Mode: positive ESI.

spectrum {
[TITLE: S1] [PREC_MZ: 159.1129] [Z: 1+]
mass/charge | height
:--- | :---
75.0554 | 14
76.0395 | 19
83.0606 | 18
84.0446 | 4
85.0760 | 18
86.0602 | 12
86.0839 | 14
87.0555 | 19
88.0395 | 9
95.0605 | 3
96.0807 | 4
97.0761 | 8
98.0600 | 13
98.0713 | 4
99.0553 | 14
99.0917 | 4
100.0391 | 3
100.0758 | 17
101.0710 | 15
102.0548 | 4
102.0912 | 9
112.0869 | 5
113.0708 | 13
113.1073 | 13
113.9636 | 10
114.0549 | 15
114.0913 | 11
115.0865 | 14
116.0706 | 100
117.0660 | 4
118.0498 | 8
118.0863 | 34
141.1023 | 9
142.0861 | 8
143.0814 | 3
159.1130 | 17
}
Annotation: Ion formula C7H15N2O2+; adduct and structure open. Estimated probability 0.99. It comes off at 12 s.

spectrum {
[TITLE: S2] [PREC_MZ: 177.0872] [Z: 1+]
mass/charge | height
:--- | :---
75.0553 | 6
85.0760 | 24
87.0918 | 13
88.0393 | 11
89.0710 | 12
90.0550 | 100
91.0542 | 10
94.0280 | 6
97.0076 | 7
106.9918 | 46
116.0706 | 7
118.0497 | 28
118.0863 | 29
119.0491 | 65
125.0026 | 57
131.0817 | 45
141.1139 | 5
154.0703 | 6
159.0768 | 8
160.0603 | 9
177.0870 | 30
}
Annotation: Ion formula C6H13N2O4+; adduct and structure open. Class: Carboxylic acids and derivatives. Estimated probability 0.92. It comes off at 16 s.

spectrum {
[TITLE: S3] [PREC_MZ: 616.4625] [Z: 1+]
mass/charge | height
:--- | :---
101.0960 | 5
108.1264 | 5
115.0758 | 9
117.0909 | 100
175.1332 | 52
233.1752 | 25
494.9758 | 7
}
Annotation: [M+NH4]+ of C30H62O11: PPG (10), CC(O)COC(C)COC(C)COC(C)COC(C)COC(C)COC(C)COC(C)COC(C)COC(C)CO, or an isomer much like it. Estimated probability 0.93. It comes off at 113 s.
Chance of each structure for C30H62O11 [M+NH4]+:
- PPG (10), CC(O)COC(C)COC(C)COC(C)COC(C)COC(C)COC(C)COC(C)COC(C)COC(C)CO, p=0.47
- CC(O)COC(C)COC(C)COC(C)COC(C)COCC(C)OCC(C)OCC(C)OCC(C)OCC(C)O, p=0.10
- not listed, p=0.43

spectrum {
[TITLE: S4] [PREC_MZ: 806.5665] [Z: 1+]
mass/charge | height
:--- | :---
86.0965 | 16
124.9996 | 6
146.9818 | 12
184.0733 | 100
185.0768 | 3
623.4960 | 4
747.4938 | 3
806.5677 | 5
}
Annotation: [M+H]+ of PC 38:6, C46H80NO8P. Estimated probability 0.96. It comes off at 116 s.

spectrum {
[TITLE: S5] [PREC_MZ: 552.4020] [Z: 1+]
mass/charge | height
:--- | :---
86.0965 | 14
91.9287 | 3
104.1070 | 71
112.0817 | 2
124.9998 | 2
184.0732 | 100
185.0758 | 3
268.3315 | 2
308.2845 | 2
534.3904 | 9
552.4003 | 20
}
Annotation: Fragments are those of a lysophosphatidylcholine. Mass fits LPC 20:0, C28H58NO7P, as [M+H]+. The spectrum gives chain length, not branching or attachment site. It comes off at 123 s.

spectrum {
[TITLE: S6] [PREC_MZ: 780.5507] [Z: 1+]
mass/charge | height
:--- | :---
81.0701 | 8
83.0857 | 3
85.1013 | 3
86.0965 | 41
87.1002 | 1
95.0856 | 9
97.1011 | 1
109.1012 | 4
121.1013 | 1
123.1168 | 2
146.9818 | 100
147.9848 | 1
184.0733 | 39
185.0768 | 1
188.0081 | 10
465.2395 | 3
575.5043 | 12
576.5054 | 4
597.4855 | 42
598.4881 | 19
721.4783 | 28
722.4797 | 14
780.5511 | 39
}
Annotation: C42H80NNaO8P+; most likely C42H80NO8P as [M+Na]+. No structure assigned. Estimated probability 0.98. It comes off at 123 s.

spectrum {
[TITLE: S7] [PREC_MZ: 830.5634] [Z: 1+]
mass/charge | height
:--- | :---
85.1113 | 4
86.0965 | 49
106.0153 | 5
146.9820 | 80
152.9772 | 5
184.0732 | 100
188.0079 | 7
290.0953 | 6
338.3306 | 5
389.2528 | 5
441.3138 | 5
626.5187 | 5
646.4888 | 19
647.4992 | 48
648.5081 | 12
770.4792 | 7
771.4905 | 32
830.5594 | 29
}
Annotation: Ion formula C46H82NNaO8P+; adduct and structure open. Estimated probability 0.92. It comes off at 126 s.

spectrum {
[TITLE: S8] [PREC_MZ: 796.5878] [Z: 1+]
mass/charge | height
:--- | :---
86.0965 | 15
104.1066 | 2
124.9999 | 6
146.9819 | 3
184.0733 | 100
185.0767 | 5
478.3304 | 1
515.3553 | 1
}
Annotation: C45H83NO8P+; most likely C45H82NO8P as [M+H]+. No structure assigned. Class: Glycerophospholipids. Estimated probability 0.97. It comes off at 127 s.

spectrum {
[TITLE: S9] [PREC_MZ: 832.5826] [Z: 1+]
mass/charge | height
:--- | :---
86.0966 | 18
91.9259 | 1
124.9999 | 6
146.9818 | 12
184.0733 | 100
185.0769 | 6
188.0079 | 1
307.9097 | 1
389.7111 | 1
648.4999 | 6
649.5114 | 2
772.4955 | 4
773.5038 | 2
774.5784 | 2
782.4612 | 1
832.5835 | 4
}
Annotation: C48H83NO8P+; most likely C48H82NO8P as [M+H]+. No structure assigned. Class: Glycerophospholipids. Estimated probability 0.98. It comes off at 141 s.

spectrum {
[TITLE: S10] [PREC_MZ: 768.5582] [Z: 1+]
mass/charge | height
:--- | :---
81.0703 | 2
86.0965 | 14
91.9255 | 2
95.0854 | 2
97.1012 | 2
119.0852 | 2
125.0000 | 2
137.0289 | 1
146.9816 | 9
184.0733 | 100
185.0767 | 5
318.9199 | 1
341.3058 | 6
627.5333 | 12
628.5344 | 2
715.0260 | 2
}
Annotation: Ion formula C43H79NO8P+; adduct and structure open. Estimated probability 0.95. It comes off at 161 s.

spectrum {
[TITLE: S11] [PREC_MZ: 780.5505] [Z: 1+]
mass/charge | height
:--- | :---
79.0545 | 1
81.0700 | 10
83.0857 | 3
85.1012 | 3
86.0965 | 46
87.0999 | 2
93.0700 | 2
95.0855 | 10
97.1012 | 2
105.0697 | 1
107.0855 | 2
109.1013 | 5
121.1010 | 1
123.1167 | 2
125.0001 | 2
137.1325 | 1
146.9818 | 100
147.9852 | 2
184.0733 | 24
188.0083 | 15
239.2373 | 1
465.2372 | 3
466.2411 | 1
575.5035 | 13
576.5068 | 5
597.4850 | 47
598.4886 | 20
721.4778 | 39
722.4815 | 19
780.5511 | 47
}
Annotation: Ion formula C42H80NNaO8P+; adduct and structure open. Estimated probability 0.99. It comes off at 164 s.

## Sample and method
MS platform: Q Exactive
Run details: method: C18 RP-UHPLC, Q Exactive, positive mode; run type: blank
Keywords: Urine, Plasma, metabolomics
